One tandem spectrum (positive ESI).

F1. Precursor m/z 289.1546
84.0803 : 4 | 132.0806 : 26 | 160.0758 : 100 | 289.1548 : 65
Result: Ion C16H21N2O3+, likely [M+H]+ of C16H20N2O3; structure open. Confidence 0.92. RT = 245 s.
Peaks:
- 84.0803 C5H10N+
- 132.0806 C9H10N+ loss of C7H11NO3
- 160.0758 C10H10NO+ loss of C6H11NO2
- 289.1548 C16H21N2O3+ precursor

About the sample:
Organism: Pseudoalteromonas
Mass spectrometer: impact II
Sample: strain: DL2-H3; extract: Wet; medium: agar
Project: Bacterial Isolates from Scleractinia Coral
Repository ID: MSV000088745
